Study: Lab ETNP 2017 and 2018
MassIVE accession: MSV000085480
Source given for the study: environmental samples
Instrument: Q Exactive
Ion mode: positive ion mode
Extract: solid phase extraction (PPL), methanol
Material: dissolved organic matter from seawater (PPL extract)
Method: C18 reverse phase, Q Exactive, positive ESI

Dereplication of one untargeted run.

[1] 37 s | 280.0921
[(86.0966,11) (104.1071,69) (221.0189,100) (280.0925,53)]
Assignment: C8H20NO6P, seen as [M+Na]+; assigned to Glycero-3-phosphocholine, C[N+](C)(C)CCOP(=O)([O-])OCC(O)CO. Class: Glycerophospholipids. Confidence 0.98.
Peak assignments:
- 86.0966 = C5H12N+
- 104.1071 = C5H14NO+ choline
- 221.0189 = C5H11NaO6P+ from *CCOP(=O)([O-])OCC(O)CO
- 280.0925 = C8H20NNaO6P+ precursor
Ranked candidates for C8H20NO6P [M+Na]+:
- Glycero-3-phosphocholine, C[N+](C)(C)CCOP(=O)([O-])OCC(O)CO, p=98%
- other, p=2%

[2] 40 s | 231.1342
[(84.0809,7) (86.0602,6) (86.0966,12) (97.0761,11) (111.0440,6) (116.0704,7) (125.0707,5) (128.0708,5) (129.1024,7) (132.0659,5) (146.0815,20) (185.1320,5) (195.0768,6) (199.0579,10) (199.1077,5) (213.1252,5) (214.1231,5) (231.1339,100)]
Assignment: The ion is C10H19N2O4+. Confidence 0.96.
Peak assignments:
- 84.0809 = C5H10N+
- 86.0602 = C4H8NO+
- 86.0966 = C5H12N+
- 97.0761 = C5H9N2+
- 111.0440 = C6H7O2+
- 116.0704 = C5H10NO2+
- 125.0707 = C6H9N2O+
- 128.0708 = C6H10NO2+
- 129.1024 = C6H13N2O+
- 132.0659 = C5H10NO3+ (C5H9NO lost)
- 146.0815 = C6H12NO3+ (C4H7NO lost)
- 199.1077 = C9H15N2O3+ (CH4O lost)
- 231.1339 = C10H19N2O4+ precursor

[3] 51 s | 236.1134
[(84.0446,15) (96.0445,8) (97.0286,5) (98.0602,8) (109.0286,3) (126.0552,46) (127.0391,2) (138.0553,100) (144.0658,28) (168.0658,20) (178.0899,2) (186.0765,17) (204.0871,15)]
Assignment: Putatively Methyl 2-acetamido-2-deoxy-beta-D-glucopyranoside (C9H17NO6, [M+H]+): COC1OC(CO)C(O)C(O)C1NC(C)=O. Class: Organic oxygen compounds / Organooxygen compounds.
Peak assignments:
- 84.0446 = C4H6NO+
- 96.0445 = C5H6NO+
- 126.0552 = C6H8NO2+
- 138.0553 = C7H8NO2+ (C2H10O4 lost)
- 144.0658 = C6H10NO3+ (C3H8O3 lost)
- 168.0658 = C8H10NO3+ (CH8O3 lost)
- 186.0765 = C8H12NO4+ (CH6O2 lost)
- 204.0871 = C8H14NO5+ HexNAc oxonium

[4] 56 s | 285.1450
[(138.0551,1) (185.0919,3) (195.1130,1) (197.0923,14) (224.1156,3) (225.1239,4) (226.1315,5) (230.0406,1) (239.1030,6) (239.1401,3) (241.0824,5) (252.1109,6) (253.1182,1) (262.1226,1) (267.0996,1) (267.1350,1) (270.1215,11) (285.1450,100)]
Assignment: C13H20N2O5, [M+H]+: Palythene or an isomer (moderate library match). CC=CNC1=C(OC)C(=NCC(=O)O)CC(O)(CO)C1 Could also be CCC=NC1=C(OC)C(=NCC(=O)O)CC(O)(CO)C1. Belongs to Organic acids and derivatives > Carboxylic acids and derivatives.
Peak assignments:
- 138.0551 = C7H8NO2+
- 195.1130 = C10H15N2O2+ (C3H6O3 lost)
- 197.0923 = C9H13N2O3+ (C4H8O2 lost)
- 224.1156 = C11H16N2O3+•
- 226.1315 = C11H18N2O3+•
- 239.1030 = C11H15N2O4+ (C2H6O lost)
- 241.0824 = C10H13N2O5+ (C3H8 lost)
- 267.1350 = C13H19N2O4+ (H2O lost)
- 270.1215 = C12H18N2O5+•
- 285.1450 = C13H21N2O5+ precursor

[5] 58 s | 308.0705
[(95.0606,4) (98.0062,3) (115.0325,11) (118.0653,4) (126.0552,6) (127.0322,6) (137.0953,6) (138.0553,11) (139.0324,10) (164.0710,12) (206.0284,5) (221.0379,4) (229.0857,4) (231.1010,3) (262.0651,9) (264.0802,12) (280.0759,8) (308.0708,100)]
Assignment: C13H14N3O4S+; most likely C13H13N3O4S as [M+H]+. No structure assigned. Confidence 0.78.
Peak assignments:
- 95.0606 = C5H7N2+
- 98.0062 = C4H4NS+
- 115.0325 = C4H7N2S+
- 118.0653 = C8H8N+
- 126.0552 = C6H8NO2+
- 127.0322 = C5H7N2S+
- 138.0553 = C7H8NO2+
- 139.0324 = C6H7N2S+
- 164.0710 = C9H10NO2+
- 221.0379 = C10H9N2O2S+ (C3H5NO2 lost)
- 229.0857 = C12H11N3O2+•
- 231.1010 = C12H13N3O2+•
- 262.0651 = C12H12N3O2S+ (CH2O2 lost)
- 264.0802 = C12H14N3O2S+ (CO2 lost)
- 280.0759 = C12H14N3O3S+ (CO lost)
- 308.0708 = C13H14N3O4S+ precursor
